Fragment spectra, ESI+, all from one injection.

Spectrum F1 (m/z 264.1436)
> 56.050	0.052 (C3H6N+)
> 70.065	0.043 (C4H8N+)
> 74.060	0.045 (C3H8NO+)
> 84.081	0.089 (C5H10N+)
> 85.029	0.047 (C4H5O2+)
> 86.096	0.337 (C5H12N+)
> 88.039	0.092 (C3H6NO2+)
> 98.096	0.055 (C6H12N+)
> 98.975	0.089
> 100.021	0.047
> 101.059	0.085 (C5H9O2+)
> 115.038	0.046 (C5H7O3+)
> 122.071	0.102
> 131.058	0.109
> 132.102	0.057 (C6H14NO2+)
> 133.032	0.065
> 146.027	0.050
> 158.996	0.044
> 164.107	0.056 (C10H14NO+)
> 166.072	0.195
> 182.117	0.206 (C10H16NO2+)
> 200.128	1.000 (C10H18NO3+)
> 218.139	0.182 (C10H20NO4+)
> 228.122	0.474 (C11H18NO4+)
> 246.133	0.584 (C11H20NO5+)
ID: Ion C11H22NO6+, likely [M+H]+ of C11H21NO6; structure open. Class: Carboxylic acids and derivatives. Retention 0.4 min.
Structure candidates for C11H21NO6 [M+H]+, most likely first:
CC(C)CC(NCC(=O)C(O)C(O)CO)C(=O)O: 0.19
CC(C)CC(NCC1(O)OCC(O)C1O)C(=O)O (in silico): 0.06
none of these: 0.75

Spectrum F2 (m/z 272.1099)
> 70.065	0.151 (C4H8N+)
> 84.081	0.023 (C5H10N+)
> 86.097	0.021 (C5H12N+)
> 92.967	0.016
> 134.060	0.034 (C8H8NO+)
> 138.892	0.018
> 142.945	0.017
> 152.070	0.182 (C8H10NO2+)
> 176.093	0.021
> 216.848	0.018
> 220.083	0.021
> 227.083	0.019
> 272.110	1.000 (C10H19NNaO6+ (precursor))
ID: The ion is C10H19NNaO6+. This ion alone may not settle the call. Retention 0.4 min.

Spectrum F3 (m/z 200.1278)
> 69.070	0.048 (C5H9+)
> 70.065	0.140 (C4H8N+)
> 72.044	0.028 (C3H6NO+)
> 72.081	0.401 (C4H10N+)
> 74.097	0.191 (C4H12N+)
> 84.044	0.039 (C4H6NO+)
> 84.081	0.357 (C5H10N+)
> 85.028	0.051 (C4H5O2+)
> 86.097	0.216 (C5H12N+)
> 87.044	0.041 (C4H7O2+)
> 98.096	0.303 (C6H12N+)
> 98.975	0.030
> 100.075	0.062 (C5H10NO+)
> 126.055	0.045 (C6H8NO2+)
> 128.107	0.276 (C7H14NO+)
> 129.102	0.111
> 138.092	0.034 (C8H12NO+)
> 154.086	0.040 (C8H12NO2+)
> 154.123	0.045 (C9H16NO+)
> 159.028	0.148
> 181.135	0.033
> 182.092	0.034
> 182.117	0.044 (C10H16NO2+)
> 200.128	1.000 (C10H18NO3+ (precursor))
ID: The ion is C10H18NO3+. Retention 0.4 min.

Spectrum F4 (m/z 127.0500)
> 54.034	0.016 (C3H4N+)
> 55.055	0.009
> 56.050	0.022 (C3H6N+)
> 69.034	0.018
> 70.065	0.019
> 72.937	0.008
> 81.033	0.029
> 81.045	0.017 (C4H5N2+)
> 82.029	0.019 (C4H4NO+)
> 82.065	0.050
> 84.044	0.212 (C4H6NO+)
> 84.081	0.022
> 84.960	0.027
> 85.028	0.008
> 85.048	0.019
> 86.060	0.014
> 96.044	0.017
> 98.060	0.006
> 100.024	0.014
> 100.075	0.008
> 105.003	0.018
> 108.011	0.018
> 109.028	0.034
> 109.039	0.078 (C5H5N2O+)
> 110.023	0.270 (C5H4NO2+)
> 110.060	0.022
> 111.027	0.006
> 127.050	1.000 (C5H7N2O2+ (precursor))
ID: [M+H]+ of C5H6N2O2. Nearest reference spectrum Thymine, Cc1cnc(O)nc1O; the fit is partial, so an isomer is as likely. Class: Diazines. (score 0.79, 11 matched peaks). Retention 0.4 min.

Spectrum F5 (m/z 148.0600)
> 56.050	0.022
> 72.937	0.034
> 79.054	0.112
> 84.044	1.000 (C4H6NO+)
> 84.081	0.148
> 89.940	0.107
> 91.054	0.069
> 93.070	0.053
> 102.055	0.285 (C4H8NO2+)
> 103.054	0.301
> 107.049	0.172
> 107.950	0.099
> 119.049	0.187
> 120.052	0.055
> 121.064	0.042
> 125.961	0.105
> 130.029	0.053
> 130.050	0.237 (C5H8NO3+)
> 130.086	0.058
> 130.966	0.156
> 131.049	0.043
> 148.061	0.047 (C5H10NO4+ (precursor))
ID: glutamic acid, NC(CCC(=O)O)C(=O)O; C5H9NO4, [M+H]+. No standard was run. Class: Carboxylic acids and derivatives. Retention 0.5 min.
Structure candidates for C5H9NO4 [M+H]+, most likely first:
glutamic acid, NC(CCC(=O)O)C(=O)O: 0.91
none of these: 0.09

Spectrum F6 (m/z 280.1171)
> 84.081	1.000 (C5H10N+)
> 86.097	0.078 (C5H12N+)
> 87.031	0.099
> 91.054	0.245 (C7H7+)
> 104.052	0.063
> 104.107	0.213
> 108.044	0.074 (C6H6NO+)
> 120.081	0.583 (C8H10N+)
> 130.065	0.261 (C9H8N+)
> 131.049	0.073 (C9H7O+)
> 131.058	0.227
> 132.080	0.340 (C9H10N+)
> 143.118	0.105
> 144.080	0.053 (C10H10N+)
> 150.057	0.066
> 156.081	0.083 (C11H10N+)
> 162.092	0.058 (C10H12NO+)
> 164.092	0.056 (C6H14NO4+)
> 176.071	0.300 (C10H10NO2+)
> 198.091	0.209 (C13H12NO+)
> 216.101	0.255 (C13H14NO2+)
> 221.018	0.253
> 234.112	0.905 (C13H16NO3+)
> 235.108	0.060
> 258.743	0.045
> 262.106	0.647 (C14H16NO4+)
> 263.110	0.049
> 280.118	0.571 (C14H18NO5+ (precursor))
ID: The ion is C14H18NO5+. Retention 0.5 min.

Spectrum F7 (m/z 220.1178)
> 57.070	0.023 (C4H9+)
> 59.049	0.030 (C3H7O+)
> 60.045	0.030
> 67.055	0.021 (C5H7+)
> 69.070	0.036 (C5H9+)
> 70.029	0.021 (C3H4NO+)
> 72.044	0.090 (C3H6NO+)
> 73.029	0.027 (C3H5O2+)
> 85.065	0.082 (C5H9O+)
> 86.096	0.040 (C5H12N+)
> 87.080	0.021 (C5H11O+)
> 90.055	1.000 (C3H8NO2+)
> 95.049	0.040 (C6H7O+)
> 98.023	0.085 (C4H4NO2+)
> 100.039	0.021 (C4H6NO2+)
> 103.075	0.093 (C5H11O2+)
> 113.060	0.025 (C6H9O2+)
> 116.034	0.156 (C4H6NO3+)
> 124.075	0.142 (C7H10NO+)
> 132.102	0.021
> 142.086	0.072 (C7H12NO2+)
> 160.097	0.027 (C7H14NO3+)
> 166.086	0.032 (C9H12NO2+)
> 174.112	0.027 (C8H16NO3+)
> 184.096	0.243 (C9H14NO3+)
> 202.107	0.312 (C9H16NO4+)
> 220.118	0.283 (C9H18NO5+ (precursor))
ID: C9H17NO5, seen as [M+H]+. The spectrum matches pantothenic acid, CC(C)(CO)C(O)C(=O)NCCC(=O)O (MSI level 2). Class: Organic oxygen compounds / Organooxygen compounds. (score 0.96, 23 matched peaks). Retention 0.5 min.

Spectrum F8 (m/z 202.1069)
> 57.070	0.057 (C4H9+)
> 67.054	0.025 (C5H7+)
> 69.070	0.055 (C5H9+)
> 70.029	0.060 (C3H4NO+)
> 70.065	0.020 (C4H8N+)
> 72.045	0.107 (C3H6NO+)
> 72.081	0.025 (C4H10N+)
> 73.029	0.158 (C3H5O2+)
> 85.065	0.050 (C5H9O+)
> 86.096	0.157 (C5H12N+)
> 87.080	0.020 (C5H11O+)
> 95.049	0.102 (C6H7O+)
> 98.023	0.261 (C4H4NO2+)
> 100.039	0.099 (C4H6NO2+)
> 113.059	0.021 (C6H9O2+)
> 116.034	0.274 (C4H6NO3+)
> 124.075	0.270 (C7H10NO+)
> 132.102	0.017 (C6H14NO2+)
> 142.086	0.343 (C7H12NO2+)
> 146.081	0.073 (C6H12NO3+)
> 156.102	0.024 (C8H14NO2+)
> 156.138	0.178
> 160.097	0.108 (C7H14NO3+)
> 166.086	0.047 (C9H12NO2+)
> 173.128	0.047
> 174.113	0.022 (C8H16NO3+)
> 184.096	0.311 (C9H14NO3+)
> 202.107	1.000 (C9H16NO4+ (precursor))
ID: The ion is C9H16NO4+. Retention 0.5 min.

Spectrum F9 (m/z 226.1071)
> 55.055	0.063 (C4H7+)
> 71.909	0.008
> 82.065	0.102 (C5H8N+)
> 100.076	0.017 (C5H10NO+)
> 101.060	0.055 (C5H9O2+)
> 106.108	0.008
> 126.055	0.165 (C6H8NO2+)
> 127.039	0.041 (C6H7O3+)
> 134.999	0.006
> 156.138	0.016
> 157.061	0.007
> 166.086	0.015 (C9H12NO2+)
> 184.910	0.009
> 208.096	0.096 (C11H14NO3+)
> 226.107	1.000 (C11H16NO4+ (precursor))
ID: The ion is C11H16NO4+. Retention 0.6 min.

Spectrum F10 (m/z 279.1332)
> 70.065	0.218 (C4H8N+ pyrrolinium (proline/pyrrolidine immonium))
> 82.059	0.023
> 84.081	0.152 (C5H10N+)
> 91.054	0.068 (C7H7+ benzyl/tropylium)
> 116.070	1.000 (C5H10NO2+)
> 116.849	0.027
> 119.049	0.036 (C8H7O+)
> 120.081	0.048 (C8H10N+ phenylalanine immonium)
> 136.075	0.951 (C8H10NO+ tyrosine immonium)
> 176.070	0.038 (C10H10NO2+)
> 198.092	0.033 (C13H12NO+)
> 216.102	0.035 (C13H14NO2+)
> 221.018	0.033
> 234.113	0.149 (C13H16NO3+)
> 262.107	0.121 (C14H16NO4+)
> 279.133	0.142 (C14H19N2O4+ (precursor))
ID: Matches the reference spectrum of tyrosyl-proline. Formula C14H18N2O4, ion [M+H]+, structure NC(Cc1ccc(O)cc1)C(=O)N1CCCC1C(=O)O. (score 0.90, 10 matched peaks). Retention 0.6 min.

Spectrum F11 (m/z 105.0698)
> 51.023	0.006
> 53.039	0.046 (C4H5+)
> 58.065	0.007
> 60.081	0.008
> 79.054	0.234 (C6H7+)
> 80.058	0.007
> 95.049	0.027
> 103.054	0.184
> 105.070	1.000 (C8H9+ (precursor))
ID: The ion is C8H9+. Retention 0.6 min.

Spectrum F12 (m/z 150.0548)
> 71.929	0.008
> 72.937	0.007
> 89.939	0.020
> 90.903	0.036
> 94.065	0.008 (C6H8N+)
> 95.049	0.023 (C6H7O+)
> 103.054	0.008
> 104.057	0.007
> 107.950	0.022
> 113.964	0.011
> 121.028	0.025 (C7H5O2+)
> 122.019	0.007
> 122.060	0.130 (C7H8NO+)
> 125.961	0.009
> 129.866	0.005
> 130.966	0.033
> 131.930	0.027
> 131.974	0.009
> 132.044	0.009 (C8H6NO+)
> 133.028	0.029 (C8H5O2+)
> 150.055	1.000 (C8H8NO2+ (precursor))
ID: The ion is C8H8NO2+. Retention 0.6 min.

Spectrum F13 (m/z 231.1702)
> 69.070	0.041 (C5H9+)
> 84.081	0.333 (C5H10N+)
> 85.065	0.040
> 86.096	1.000 (C5H12N+)
> 129.102	0.203 (C6H13N2O+)
> 130.086	0.170 (C6H12NO2+)
> 147.113	0.053 (C6H15N2O2+)
> 231.170	0.109 (C11H23N2O3+ (precursor))
ID: Ion C11H23N2O3+, likely [M+H]+ of C11H22N2O3; structure open. Class: Carboxylic acids and derivatives. Retention 0.7 min.

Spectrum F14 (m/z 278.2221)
> 57.998	0.067
> 70.065	0.077 (C4H8N+)
> 72.081	0.541 (C4H10N+)
> 84.934	0.066
> 116.071	0.522
> 136.076	0.576 (C8H10NO+)
> 156.105	0.078
> 190.122	1.000 (C12H16NO+)
> 238.194	0.078
> 261.196	0.110 (C16H25N2O+)
> 278.222	0.331 (C16H28N3O+ (precursor))
ID: Ion C16H28N3O+, likely [M+H]+ of C16H27N3O; structure open. Retention 0.7 min.
Structure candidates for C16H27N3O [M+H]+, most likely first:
NCCCCNCCCNC(=O)CCc1ccccc1 (in silico): 0.14
CCc1ccc(C(=O)NCCCNCCCCN)cc1 (in silico): 0.05
NCCCNCCCCNC(=O)CCc1ccccc1 (in silico): 0.03
none of these: 0.78

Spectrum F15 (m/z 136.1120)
> 55.935	0.015
> 91.054	0.124 (C7H7+)
> 102.955	0.008
> 107.086	0.009 (C8H11+)
> 109.065	0.013
> 110.035	0.016
> 117.959	0.021
> 119.035	0.009
> 119.049	0.052
> 121.088	0.052 (C8H11N+•)
> 136.112	1.000 (C9H14N+ (precursor))
ID: The ion is C9H14N+. Retention 0.7 min.

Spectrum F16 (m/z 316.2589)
> 50.008	0.054
> 72.081	0.580 (C4H10N+)
> 81.021	0.067
> 119.114	0.076
> 228.159	1.000 (C12H22NO3+)
> 299.232	0.397 (C16H31N2O3+)
> 316.259	0.528 (C16H34N3O3+ (precursor))
ID: Ion C16H34N3O3+, likely [M+H]+ of C16H33N3O3; structure open. Retention 0.9 min.
Structure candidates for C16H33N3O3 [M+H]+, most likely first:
NCCCCNCCCNC(=O)CCCCCCCC(=O)O (in silico): 0.14
NCCCNCCCCNC(=O)CCCCCCCC(=O)O (in silico): 0.06
none of these: 0.80

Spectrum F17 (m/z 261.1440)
> 84.044	0.397 (C4H6NO+)
> 86.060	0.024 (C4H8NO+)
> 86.096	1.000 (C5H12N+)
> 130.049	0.121 (C5H8NO3+)
> 132.102	0.644 (C6H14NO2+)
> 133.105	0.021
> 142.050	0.025 (C6H8NO3+)
> 198.112	0.134 (C10H16NO3+)
> 244.117	0.110 (C11H18NO5+)
> 261.145	0.102 (C11H21N2O5+ (precursor))
ID: Neutral formula C11H20N2O5 ([M+H]+); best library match gamma-Glutamylleucine, SMILES CC(C)CC(N=C(O)CCC(N)C(=O)O)C(=O)O. Stereochemistry is not determined. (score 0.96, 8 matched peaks). Retention 1.0 min.

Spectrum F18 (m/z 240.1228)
> 55.055	0.245 (C4H7+)
> 56.978	0.035
> 68.056	0.038
> 70.900	0.040
> 83.049	0.053 (C5H7O+)
> 101.060	0.270 (C5H9O2+)
> 140.070	0.690 (C7H10NO2+)
> 234.754	0.041
> 240.123	1.000 (C12H18NO4+ (precursor))
ID: The ion is C12H18NO4+. Retention 1.0 min.
Structure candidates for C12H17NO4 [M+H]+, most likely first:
CCc1c(O)c(=O)ccn1CCCCC(=O)O (in silico): 0.17
none of these: 0.83

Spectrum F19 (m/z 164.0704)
> 84.110	0.018
> 122.060	0.145 (C7H8NO+)
> 146.060	0.173 (C9H8NO+)
> 146.084	0.020
> 164.070	1.000 (C9H10NO2+ (precursor))
ID: Ion C9H10NO2+, likely [M+H]+ of C9H9NO2; structure open. Retention 1.3 min.
Structure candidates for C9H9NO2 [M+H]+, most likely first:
7-Hydroxy-3,4-dihydrocarbostyril, O=C1CCc2ccc(O)cc2N1: 0.19
4,5-dihydro-3H-1,5-benzoxazepin-2-one, O=C1CCNc2ccccc2O1: 0.09
2H-quinolizine-2,6-diol, OC1=CC=CC2=CC(O)C=CN12: 0.08
none of these: 0.64

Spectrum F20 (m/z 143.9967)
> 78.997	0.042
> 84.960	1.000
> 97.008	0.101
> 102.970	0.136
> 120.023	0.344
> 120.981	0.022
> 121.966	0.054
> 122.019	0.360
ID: No confident match or formula. Retention 1.7 min.

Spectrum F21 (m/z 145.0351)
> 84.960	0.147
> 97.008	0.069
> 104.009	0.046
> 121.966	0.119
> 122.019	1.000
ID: Not annotated. Retention 1.9 min.

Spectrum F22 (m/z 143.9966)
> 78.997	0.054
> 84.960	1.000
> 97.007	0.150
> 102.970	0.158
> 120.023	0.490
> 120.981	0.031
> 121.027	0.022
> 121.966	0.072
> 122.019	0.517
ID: No annotation. Retention 1.9 min.

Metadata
Sample origin: Rattus
MS platform: Q Exactive
Preparation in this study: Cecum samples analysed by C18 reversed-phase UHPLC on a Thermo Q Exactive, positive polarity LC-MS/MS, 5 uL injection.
Material: cecum
Method: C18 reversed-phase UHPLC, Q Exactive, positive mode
Study: SEED - Rat Cecum
Accession: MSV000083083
